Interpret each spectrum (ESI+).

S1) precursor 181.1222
41.0385,0.16 "C3H5+ (C8H12O2 lost)";43.0171,0.19 "C2H3O+ (C9H14O lost)";53.0377,0.12 "C4H5+ (C7H12O2 lost)";57.0692,0.24 "C4H9+ (C7H8O2 lost)";79.0530,0.12 "C6H7+ (C5H10O2 lost)";83.0497,0.72 "C5H7O+ (C6H10O lost)";93.0696,0.16 "C7H9+ (C4H8O2 lost)";95.0489,0.31 "C6H7O+ (C5H10O lost)";97.0647,1.00 "C6H9O+ (C5H8O lost)";105.0706,0.16 "C8H9+ (C3H8O2 lost)";121.1006,0.10 "C9H13+ (C2H4O2 lost)";125.0603,0.31 "C7H9O2+ (C4H8 lost)";145.1053,0.16;163.1102,0.33 "C11H15O+ (H2O lost)"
-> Composition C11H17O2+; not identified further. RT 86 s.

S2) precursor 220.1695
118.0655,0.08 "C8H8N+ (C6H14O lost)";119.0743,0.02;120.0797,0.03 "C8H10N+ (C6H12O lost)";133.0890,0.04;146.0948,0.05;162.0898,0.10 "C10H12NO+ (C4H10 lost)";163.0955,0.02;176.1072,0.14 "C11H14NO+ (C3H8 lost)";176.1424,0.58 "C12H18N+ (C2H4O lost)";177.1149,0.06;177.1455,0.08;179.0327,0.02;190.1203,0.02;220.1693,1.00 "C14H22NO+ precursor"
-> Likely formula C14H21NO ([M+H]+, ion C14H22NO+). RT 87 s.
Ranked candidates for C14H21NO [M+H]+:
  4-(4-butylphenyl)morpholine, CCCCc1ccc(N2CCOCC2)cc1, p=14%
  4-[4-(2-methylpropyl)phenyl]morpholine, CC(C)Cc1ccc(N2CCOCC2)cc1, p=5%
  4-[3-(2-methylpropyl)phenyl]morpholine, CC(C)Cc1cccc(N2CCOCC2)c1, p=4%
  something else, p=77%

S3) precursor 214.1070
65.0384,0.07 "C5H5+ (C5H11NO4 lost)";67.0532,0.07 "C5H7+ (C5H9NO4 lost)";96.9604,0.06;122.0583,0.18;126.9709,0.10;142.9650,0.13;154.0863,1.00 "C8H12NO2+ (C2H4O2 lost)";164.0700,0.40 "C9H10NO2+ (CH6O2 lost)";165.0734,0.08;168.1008,0.35 "C9H14NO2+ (CH2O2 lost)";170.1527,0.07;172.9772,0.13;196.0967,0.57 "C10H14NO3+ (H2O lost)";214.1067,0.27 "C10H16NO4+ precursor"
-> Likely formula C10H15NO4 ([M+H]+, ion C10H16NO4+). RT 87 s.

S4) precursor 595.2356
45.0338,0.01 "C2H5O+";203.0510,0.02 "C6H12NaO6+";249.0893,0.01;321.1123,0.01 "C20H17O4+";357.1613,0.01;447.1632,0.11 "C21H28NaO9+ (C6H12O4 lost)";483.3657,0.02;493.1756,0.01;535.2151,0.14;535.3011,0.01;535.3490,0.01;536.2203,0.02;567.0928,0.01;595.2365,1.00 "C27H40NaO13+ precursor"
-> Likely formula C27H40O13 ([M+Na]+, ion C27H40NaO13+). RT 90 s.

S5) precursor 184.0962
58.0275,0.09 "C2H4NO+ (C7H10O2 lost)";59.0471,0.07;65.0377,0.21 "C5H5+ (C4H9NO3 lost)";81.0577,0.07;92.0492,0.58 "C6H6N+ (C3H8O3 lost)";93.0560,0.07;96.0795,0.05 "C6H10N+ (C3H4O3 lost)";109.0502,0.09;109.0656,0.18 "C7H9O+ (C2H5NO2 lost)";120.0433,1.00 "C7H6NO+ (C2H8O2 lost)";124.0741,0.14;137.0445,0.08;139.0743,0.06 "C8H11O2+ (CH3NO lost)";173.0373,0.07
-> Likely formula C9H13NO3 ([M+H]+, ion C9H14NO3+). RT 92 s.

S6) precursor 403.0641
91.0523,0.06;103.0153,0.12 "C5H4NaO+";147.0050,0.09 "C6H4NaO3+";153.0920,0.04;165.0158,0.06 "C6H6NaO4+";177.0545,0.06 "C10H9O3+";199.0374,0.07;209.0071,0.08 "C9H5O6+ (C8H11NaO4 lost)";217.0468,0.26 "C10H10NaO4+ (C7H6O6 lost)";222.0990,0.06;227.0163,1.00 "C7H8NaO7+ (C10H8O3 lost)";228.0244,0.06;265.0591,0.05;327.2261,0.06
-> Likely formula C17H16O10 ([M+Na]+, ion C17H16NaO10+). RT 92 s.

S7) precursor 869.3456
138.0908,1.00 "C8H12NO+";166.0863,0.31 "C9H12NO2+";315.0981,0.11 "C16H15N2O5+";416.1579,0.09 "C24H22N3O4+";438.1605,0.13;466.1957,0.19 "C25H28N3O6+";492.1775,0.41;510.1881,0.35;554.2090,0.15;631.2757,0.10;639.2450,0.17;657.2545,0.36;675.2653,0.53;707.2915,0.11 "C36H43N4O11+ (C6H10O5 lost)"
-> Likely formula C42H52N4O16 ([M+H]+, ion C42H53N4O16+). Likely class: Tetrapyrroles and derivatives. RT 93 s.

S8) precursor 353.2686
67.0536,0.51 "C5H7+";81.0699,1.00 "C6H9+";93.0700,0.81 "C7H9+";107.0847,0.40 "C8H11+";109.1012,0.70 "C8H13+";121.1021,0.78 "C9H13+";123.1167,0.61 "C9H15+";133.1016,0.41 "C10H13+";135.1167,0.58 "C10H15+";149.1333,0.39 "C11H17+";161.0959,0.29 "C11H13O+ (C10H24O3 lost)";163.1482,0.28 "C12H19+ (C9H18O4 lost)";173.1362,0.22;261.2207,0.82 "C18H29O+ (C3H8O3 lost)"
-> Composition C21H37O4+; not identified further. RT 124 s.

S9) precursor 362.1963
69.0686,0.22 "C5H9+";81.0713,0.26;91.0538,0.19 "C7H7+";119.0851,0.27 "C9H11+";129.0714,0.25;133.0286,0.21 "C8H5O2+";142.0774,0.22 "C11H10+•";143.0854,0.42 "C11H11+";155.0862,0.38 "C12H11+";169.1015,1.00 "C13H13+ (C7H15NO5 lost)";180.0903,0.19;197.1331,0.38 "C15H17+ (C5H11NO5 lost)";221.1322,0.48 "C17H17+ (C3H11NO5 lost)";223.1143,0.31
-> Composition C20H28NO5+; not identified further. RT 151 s.

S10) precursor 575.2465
161.0958,0.10 "C11H13O+";215.1053,0.11;255.0976,0.14 "C14H16NaO3+";259.0918,0.08 "C13H16NaO4+";277.1049,0.13;299.0869,0.26;317.0990,0.20;327.1548,0.20 "C18H24NaO4+";371.1806,0.24 "C20H28NaO5+";397.1606,0.08 "C21H26NaO6+ (C7H14O5 lost)";415.1709,0.85 "C21H28NaO7+ (C7H12O4 lost)";475.1924,0.21;515.2250,0.61 "C26H36NaO9+ (C2H4O2 lost)";575.2454,1.00 "C28H40NaO11+ precursor"
-> Likely formula C28H40O11 ([M+Na]+, ion C28H40NaO11+). RT 167 s.
Ranked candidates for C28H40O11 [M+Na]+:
  CC=C(C)C(=O)OC1C(C)=C2C(C1OC(=O)CCCCC)C(C)(OC(C)=O)CC(O)C1(O)C2OC(=O)C1(C)O, p=38%
  something else, p=62%

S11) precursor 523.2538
55.0535,0.23 "C4H7+";57.0691,0.19 "C4H9+";83.0489,0.52 "C5H7O+";125.0590,0.28 "C7H9O2+";145.1017,0.29 "C11H13+";173.0960,0.65 "C12H13O+";199.1110,0.20 "C14H15O+";215.1040,0.24;243.1014,0.34 "C15H15O3+";261.1106,1.00 "C15H17O4+";279.1232,0.57 "C15H19O5+";343.1513,0.20 "C20H23O5+ (C7H16O5 lost)";345.1692,0.26 "C20H25O5+ (C7H14O5 lost)";363.1787,0.34 "C20H27O6+ (C7H12O4 lost)"
-> Likely formula C27H38O10 ([M+H]+, ion C27H39O10+). RT 170 s.
Ranked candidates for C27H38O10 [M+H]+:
  Trilobolide, CC=C(C)C(=O)OC1CC2C(=C1C)C1OC(=O)C(C)(O)C1(O)C(OC(=O)C(C)CC)CC2(C)OC(C)=O, p=26%
  something else, p=74%

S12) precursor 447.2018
43.0170,0.06 "C2H3O+";55.0536,0.18 "C4H7+";83.0487,1.00 "C5H7O+";143.0851,0.09 "C11H11+";171.0811,0.06 "C12H11O+";189.0908,0.11 "C12H13O2+";205.0860,0.13 "C12H13O3+";215.1082,0.15;231.0986,0.15;259.0969,0.14 "C15H15O4+ (C9H16O4 lost)";333.1320,0.07 "C18H21O6+ (C6H10O2 lost)";347.1461,0.06 "C19H23O6+ (C5H8O2 lost)";359.1493,0.10 "C20H23O6+ (C4H8O2 lost)";447.1996,0.15 "C24H31O8+ precursor"
-> Best ion formula, uncertain: C24H31O8+. RT 187 s.

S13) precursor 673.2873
404.1982,0.03;432.1900,0.03;491.2046,0.03;492.2124,0.39;553.2416,0.03;581.2388,0.10 "C33H33N4O6+ (C3H8O3 lost)";613.2654,0.39 "C34H37N4O7+ (C2H4O2 lost)";614.2711,0.03;623.2510,0.06 "C35H35N4O7+ (CH6O2 lost)";641.2614,1.00 "C35H37N4O8+ (CH4O lost)";641.3847,0.03;642.2637,0.09;655.2780,0.04;673.2870,0.96 "C36H41N4O9+ precursor"
-> Likely formula C36H40N4O9 ([M+H]+, ion C36H41N4O9+). RT 203 s.

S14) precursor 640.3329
83.0481,0.42 "C5H7O+";143.0847,0.66 "C11H11+";161.0957,0.85 "C11H13O+";187.1109,0.90 "C13H15O+";189.0893,0.79 "C12H13O2+";205.0856,0.61 "C12H13O3+";217.0840,0.98 "C13H13O3+";231.1001,0.88 "C14H15O3+";241.0873,0.47 "C18H11N+•";259.1327,0.71 "C16H19O3+";259.1679,0.79 "C17H23O2+";277.1065,1.00 "C15H17O5+";349.1650,0.62 "C19H25O6+";463.2298,0.46 "C25H35O8+ (C7H15NO4 lost)"
-> Composition C32H50NO12+; not identified further. Likely class: Carboxylic acids and derivatives. RT 216 s.

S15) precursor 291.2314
55.0536,0.57 "C4H7+";79.0531,0.17 "C6H7+";83.0488,0.73 "C5H7O+";93.0695,0.25 "C7H9+ (C12H22O2 lost)";105.0680,0.12;107.0870,0.15;109.1005,0.20 "C8H13+ (C11H18O2 lost)";121.1010,0.33 "C9H13+ (C10H18O2 lost)";131.0863,0.13 "C10H11+ (C9H20O2 lost)";135.1151,0.20;137.0964,0.19 "C9H13O+ (C10H18O lost)";191.0709,0.18;259.2036,0.14 "C18H27O+ (CH4O lost)";291.2324,1.00 "C19H31O2+ precursor"
-> Composition C19H31O2+; not identified further. RT 220 s.

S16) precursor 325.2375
41.0378,0.24 "C3H5+";43.0537,0.27 "C3H7+";55.0174,0.14 "C3H3O+";55.0538,1.00 "C4H7+";57.0694,0.41 "C4H9+";67.0538,0.77 "C5H7+";69.0696,0.66 "C5H9+";79.0537,0.20 "C6H7+";81.0696,0.77 "C6H9+";83.0846,0.42 "C6H11+";91.0540,0.14 "C7H7+";93.0696,0.34 "C7H9+";95.0854,0.24 "C7H11+";109.1015,0.22 "C8H13+"
-> Composition C19H33O4+; not identified further. RT 224 s.

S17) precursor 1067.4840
83.0491,0.21 "C5H7O+";99.0805,0.03;209.1144,1.00 "C10H18NaO3+";209.1852,0.03;249.1086,0.05 "C12H18NaO4+";255.1170,0.05 "C20H15+";291.1230,0.26 "C16H19O5+";405.1910,0.03;445.1823,0.24;545.2361,0.56;545.3507,0.03;546.1475,0.02;546.2370,0.02;692.2011,0.03
-> Composition C54H76NaO20+; not identified further. Likely class: Benzodioxoles. RT 225 s.

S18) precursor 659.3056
171.0775,0.04 "C10H12NaO+";189.0901,0.07 "C12H13O2+";215.1050,0.05;231.1017,0.05 "C14H15O3+";277.1078,0.05 "C15H17O5+";309.1460,0.12;383.1454,0.16;401.1568,0.11;483.1982,0.18 "C25H32NaO8+ (C8H16O4 lost)";499.2306,0.32;559.2521,0.15;599.2818,0.33 "C31H44NaO10+ (C2H4O2 lost)";600.2863,0.04;659.3044,1.00 "C33H48NaO12+ precursor"
-> Likely formula C33H48O12 ([M+Na]+, ion C33H48NaO12+). RT 227 s.
Ranked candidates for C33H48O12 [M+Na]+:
  CC=C(C)C(=O)OC1C(C)=C2C(C1OC(=O)CCCCCCC)C(C)(OC(C)=O)CC(OC(=O)CC)C1(O)C2OC(=O)C1(C)O, p=7%
  CC=C(C)C(=O)OC1C(C)=C2C(C1OC(=O)CCCCC)C(C)(OC(C)=O)CC(OC(=O)C(C)CC)C1(O)C2OC(=O)C1(C)O (in silico), p=7%
  CC=C(C)C(=O)OC1C(C)=C2C(C1OC(=O)CCCCC)C(C)(OC(C)=O)CC(OC(=O)CCC)C1(O)C2OC2OCOC21C, p=4%
  something else, p=82%

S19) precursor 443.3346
83.0494,0.10 "C5H7O+";83.0674,0.01;83.0838,0.01;110.8792,0.01;164.1209,0.01;191.1538,0.04;261.1289,0.05 "C10H22NaO6+ (C13H26 lost)";440.8929,0.01;443.3332,1.00 "C23H48NaO6+ precursor"
-> Likely formula C23H48O6 ([M+Na]+, ion C23H48NaO6+). Another ion of the same compound would help confirm this. RT 242 s.

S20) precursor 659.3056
46.0650,0.07 "C2H8N+";430.1748,0.08 "C25H24N3O4+";551.2600,0.10;552.2666,0.08 "C30H38N3O7+ (C6H5NO lost)";563.2286,0.52 "C33H31N4O5+ (C3H12O3 lost)";564.2308,0.08;567.2557,0.10;595.2536,0.67 "C34H35N4O6+ (C2H8O2 lost)";596.2536,0.07;599.3183,0.14;612.2578,0.10;627.2812,1.00 "C35H39N4O7+ (CH4O lost)";628.2795,0.10;659.3041,0.81 "C36H43N4O8+ precursor"
-> Likely formula C36H42N4O8 ([M+H]+, ion C36H43N4O8+). Likely class: Tetrapyrroles and derivatives. RT 288 s.
Ranked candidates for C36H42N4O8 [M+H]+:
  CCc1c(C)c2[nH]c1=Cc1[nH]c(c(C(=O)OC)c1C)C(CC(=O)OC)=C1NC(=Cc3[nH]c(c(C(=O)O)c3C)C=2)C(C)C1CCC(=O)OC, p=14%
  something else, p=86%

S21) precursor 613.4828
55.0535,0.35 "C4H7+";67.0533,0.62 "C5H7+";69.0690,0.32 "C5H9+";81.0690,1.00 "C6H9+";91.0532,0.36 "C7H7+";93.0692,0.54 "C7H9+";95.0846,0.73 "C7H11+";109.1008,0.53 "C8H13+";121.1007,0.55 "C9H13+";123.1162,0.33 "C9H15+";133.1006,0.74 "C10H13+";135.1158,0.42 "C10H15+";145.1003,0.51 "C11H13+";171.1155,0.38 "C13H15+"
-> Composition C39H65O5+; not identified further. RT 337 s.

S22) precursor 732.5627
60.0442,1.00 "C2H6NO+";67.0536,0.15 "C5H7+";79.0529,0.10 "C6H7+";81.0699,0.14 "C6H9+";95.0843,0.09 "C7H11+";123.1158,0.08 "C9H15+";262.2531,0.79 "C18H32N+";272.2588,0.14 "C16H34NO2+";280.2634,0.99 "C18H34NO+";298.2728,0.31 "C18H36NO2+";516.4764,0.12;534.4855,0.37 "C34H64NO3+ (C6H14O7 lost)";552.4975,0.73 "C34H66NO4+ (C6H12O6 lost)";553.4995,0.11
-> Likely formula C40H77NO10 ([M+H]+, ion C40H78NO10+). Likely class: Sphingolipids. RT 344 s.

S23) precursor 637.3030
459.2191,0.04;472.2206,0.03;485.2342,0.03;503.2488,0.04;513.2281,0.03;529.2626,0.04;535.2700,0.13 "C33H35N4O3+ (C4H6O3 lost)";545.2545,1.00 "C34H33N4O3+ (C3H8O3 lost)";546.2602,0.07;563.2642,0.09 "C34H35N4O4+ (C3H6O2 lost)";573.2490,0.21 "C35H33N4O4+ (C2H8O2 lost)";577.2830,0.07 "C35H37N4O4+ (C2H4O2 lost)";605.2776,0.13 "C36H37N4O5+ (CH4O lost)";637.3090,0.04
-> Likely formula C37H40N4O6 ([M+H]+, ion C37H41N4O6+). RT 352 s.
Ranked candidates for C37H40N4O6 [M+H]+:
  C=Cc1c(C)c2cc3nc(c(CC(=O)OC)c4nc(cc5[nH]c(cc1[nH]2)c(C)c5CC)C(C)=C4C(=O)OC)C(=CCC(=O)OC)C3C, p=26%
  C=Cc1c(C)c2cc3nc(c(CCC(=O)OC)c4nc(cc5[nH]c(cc1[nH]2)c(C)c5CC)C(C)=C4C(=O)OC)C(CCC(=O)O)=C3C, p=3%
  something else, p=71%

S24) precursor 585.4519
69.0694,0.05 "C5H9+";83.0860,0.05 "C6H11+";93.0701,0.05 "C7H9+";109.1006,0.09 "C8H13+";119.0845,0.04 "C9H11+";269.2255,0.06 "C20H29+";307.2250,0.05 "C19H31O3+";333.2415,0.05 "C21H33O3+";335.2575,0.05 "C21H35O3+";337.2726,0.05 "C21H37O3+";493.4016,0.07 "C34H53O2+ (C3H8O3 lost)";515.3753,0.06 "C32H51O5+ (C5H10 lost)";567.4418,0.12 "C37H59O4+ (H2O lost)";585.4547,1.00 "C37H61O5+ precursor"
-> Best ion formula, uncertain: C37H61O5+. RT 361 s.

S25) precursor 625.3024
421.2400,0.12 "C28H29N4+";463.2207,0.23 "C27H31N2O5+ (C9H10N2O lost)";475.2161,0.18 "C35H27N2+ (CH14N2O6 lost)";501.2281,0.07 "C31H33O6+ (C5H8N4 lost)";506.2316,0.10 "C33H32NO4+ (C3H9N3O2 lost)";522.2266,0.12 "C33H32NO5+ (C3H9N3O lost)";523.2321,0.08 "C31H31N4O4+ (C5H10O2 lost)";523.2706,0.12 "C32H35N4O3+ (C4H6O3 lost)";533.2546,0.10 "C33H33N4O3+ (C3H8O3 lost)";550.2585,0.10 "C35H36NO5+ (CH5N3O lost)";551.2667,1.00 "C33H35N4O4+ (C3H6O2 lost)";593.2755,0.54 "C35H37N4O5+ (CH4O lost)";597.3084,0.13 "C35H41N4O5+ (CO lost)";625.3019,0.58 "C36H41N4O6+ precursor"
-> Likely formula C36H40N4O6 ([M+H]+, ion C36H41N4O6+). RT 365 s.
Ranked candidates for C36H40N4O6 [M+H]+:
  CCC1c2cc3[nH]c4c(c3C)C(=O)C(C(=O)OC)c4c3nc(cc4[nH]c(cc(n2)C1C)c(C(C)=O)c4C)C(C)C3CCC(=O)OC, p=8%
  COC(=O)CCC1=C(C)c2cc3[nH]c(cc3C)cc3[nH]c(cc4nc(cc1n2)C(CCC(=O)OC)=C4C)c(CCC(=O)OC)c3C, p=4%
  something else, p=88%

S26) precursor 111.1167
41.0379,1.00 "C3H5+ (C5H10 lost)";41.0629,0.06;43.0530,0.19 "C3H7+ (C5H8 lost)";53.0731,0.07;55.0543,0.23 "C4H7+ (C4H8 lost)";69.0693,0.36 "C5H9+ (C3H6 lost)";69.0870,0.05;82.0508,0.12;83.0596,0.33;83.0987,0.01
-> Composition C8H15+; not identified further. RT 374 s.

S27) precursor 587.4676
55.0544,0.59 "C4H7+";69.0686,0.42 "C5H9+";79.0541,0.55 "C6H7+";81.0684,0.53;83.0854,0.38 "C6H11+";91.0525,0.34;95.0855,0.63 "C7H11+";109.1020,1.00 "C8H13+";117.0702,0.33 "C9H9+";119.0847,0.46 "C9H11+";123.1161,0.36 "C9H15+";133.1008,0.37 "C10H13+";159.1180,0.43;187.1467,0.42 "C14H19+"
-> Best ion formula, uncertain: C37H63O5+. RT 379 s.

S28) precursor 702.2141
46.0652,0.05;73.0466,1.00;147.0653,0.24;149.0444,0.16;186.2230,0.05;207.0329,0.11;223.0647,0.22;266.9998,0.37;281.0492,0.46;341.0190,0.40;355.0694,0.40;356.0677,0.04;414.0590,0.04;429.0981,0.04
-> Unassigned. RT 391 s.

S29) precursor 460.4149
67.0549,0.05;71.0849,0.05 "C5H11+";85.0989,0.04;91.0537,0.05 "C7H7+";97.1006,0.04;109.1011,0.08 "C8H13+";121.0642,0.90 "C8H9O+";121.1043,0.03;121.1343,0.02;138.0912,1.00 "C8H12NO+";138.1342,0.04;139.0941,0.04;340.3552,0.03 "C22H46NO+ (C8H8O lost)";460.4161,0.59 "C30H54NO2+ precursor"
-> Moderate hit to N-Docosanoyltyramine, CCCCCCCCCCCCCCCCCCCCCC(=O)NCCc1ccc(O)cc1; C30H53NO2 as [M+H]+. The formula is firmer than the structure. Chain isomers are possible. RT 399 s.

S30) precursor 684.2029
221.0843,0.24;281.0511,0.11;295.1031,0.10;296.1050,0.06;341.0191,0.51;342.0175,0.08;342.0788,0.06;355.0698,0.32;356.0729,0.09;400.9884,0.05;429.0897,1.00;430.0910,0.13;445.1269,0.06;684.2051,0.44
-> No confident match or formula. RT 404 s.

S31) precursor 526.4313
45.0324,0.20 "C2H5O+";89.0576,0.53;133.0852,1.00;133.1406,0.05;136.9787,0.07;177.1105,0.46;252.2213,0.05;283.1772,0.47;283.2272,0.03;284.1789,0.11;327.2010,0.52 "C14H31O8+ (C13H29N lost)";478.7539,0.10;499.7727,0.04;526.4314,0.23 "C27H60NO8+ precursor"
-> Likely formula C27H56O8 ([M+NH4]+, ion C27H60NO8+). Likely class: Organooxygen compounds. RT 449 s.
Ranked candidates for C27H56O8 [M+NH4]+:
  CCCCCCCC(CCCCC)OCCOCCOCCOCCOCCOCCOCCO, p=5%
  CCCCCCCCCCCC(C)OCCOCCOCCOCCOCCOCCOCCO (in silico), p=5%
  something else, p=90%

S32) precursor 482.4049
45.0327,0.12 "C2H5O+";89.0591,1.00;89.1102,0.03;133.0849,0.77;133.1438,0.04;177.1128,0.63;177.1634,0.03;177.1970,0.01;186.2208,0.22 "C12H28N+";195.1243,0.23 "C11H17NO2+•";239.1506,0.08;283.1735,0.34 "C12H27O7+ (C13H29N lost)";283.2006,0.05;284.7243,0.06
-> Composition C25H56NO7+; not identified further. RT 462 s.

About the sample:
Species: Thapsia garganica
Preparation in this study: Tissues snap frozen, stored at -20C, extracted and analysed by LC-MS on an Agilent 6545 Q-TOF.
Title: Thapsia Chemical Defense
Keywords: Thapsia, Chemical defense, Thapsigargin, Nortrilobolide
